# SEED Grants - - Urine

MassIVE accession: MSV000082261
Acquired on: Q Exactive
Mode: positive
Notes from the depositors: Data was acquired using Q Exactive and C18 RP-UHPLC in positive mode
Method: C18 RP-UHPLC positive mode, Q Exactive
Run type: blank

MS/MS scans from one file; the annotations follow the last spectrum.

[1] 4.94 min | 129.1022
above 40% of base peak: [87.0917 [C4H11N2+ (loss of C2H2O)] 70.0654 [C4H8N+ (loss of C2H5NO)]]
10-40%: [84.0810 [C5H10N+ (loss of CH3NO)] 88.0758 [C4H10NO+ (loss of C2H3N)] 56.0500 [C3H6N+ (loss of C3H7NO)] 59.0609 [C2H7N2+ (loss of C4H6O)] 129.1022 [C6H13N2O+ precursor] 112.0756 [C6H10NO+ (loss of NH3)]]
below 10%: [74.0968 [C4H12N+ (loss of C2HNO)] 57.0704 84.0450 71.0493]
[2] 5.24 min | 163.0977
above 40% of base peak: [122.0714 [C6H8N3+ (loss of C2H3N)] 163.0975 [C8H11N4+ precursor] 54.0344 [C3H4N+ (loss of C5H7N3)]]
10-40%: [82.0526 136.0871 [C7H10N3+ (loss of HCN)] 81.0449 [C4H5N2+ (loss of C4H6N2)] 140.0814 121.0641 [C6H7N3+•] 105.0333]
below 10%: [123.0795 80.0372 109.0967]
[3] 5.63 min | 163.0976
above 40% of base peak: [122.0711 [C6H8N3+ (loss of C2H3N)] 163.0970 [C8H11N4+ precursor] 54.0343 [C3H4N+ (loss of C5H7N3)] 81.0448 [C4H5N2+ (loss of C4H6N2)] 136.0867 [C7H10N3+ (loss of HCN)]]
10-40%: [82.0528 121.0641 [C6H7N3+•] 95.0606 [C5H7N2+ (loss of C3H4N2)] 123.0789 [C6H9N3+•]]
below 10%: [140.0817 91.0537 87.1115 87.0647 80.0370 59.0347 75.0998]
[4] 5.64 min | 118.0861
above 40% of base peak: [72.0810 [C4H10N+ (loss of CH2O2)] 118.0862 [C5H12NO2+ precursor]]
10-40%: [56.0499 [C3H6N+ (loss of C2H6O2)] 85.0397]
below 10%: [80.8816]
[5] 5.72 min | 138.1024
above 40% of base peak: [138.1024 [C7H12N3+ precursor]]
below 10%: [97.0760 [C5H9N2+ (loss of C2H3N)] 56.0499 [C3H6N+ (loss of C4H6N2)] 110.0712 [C5H8N3+ (loss of C2H4)] 96.0806 [C6H10N+ (loss of CH2N2)] 121.0761 [C7H9N2+ (loss of NH3)] 96.0554 [C4H6N3+ (loss of C3H6)] 57.0452 [C2H5N2+ (loss of C5H7N)] 95.0604 [C5H7N2+ (loss of C2H5N)] 111.0551 80.0495 [C5H6N+ (loss of C2H6N2)] 98.0599 98.0963 [C6H12N+ (loss of CN2)] 121.0394 70.0653 [C4H8N+ (loss of C3H4N2)] 69.0450 [C3H5N2+ (loss of C4H7N)] 111.0915 [C6H11N2+ (loss of HCN)] 83.0604 [C4H7N2+ (loss of C3H5N)] 94.0652 [C6H8N+ (loss of CH4N2)] 109.0760 [C6H9N2+ (loss of CH3N)]]

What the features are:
1 (129.1022): The ion is C6H13N2O+.
2 (163.0977): The ion is C8H11N4+.
3 (163.0976): The ion is C8H11N4+.
4 (118.0861): The ion is C5H12NO2+. Likely class: Carboxylic acids and derivatives.
5 (138.1024): The ion is C7H12N3+.
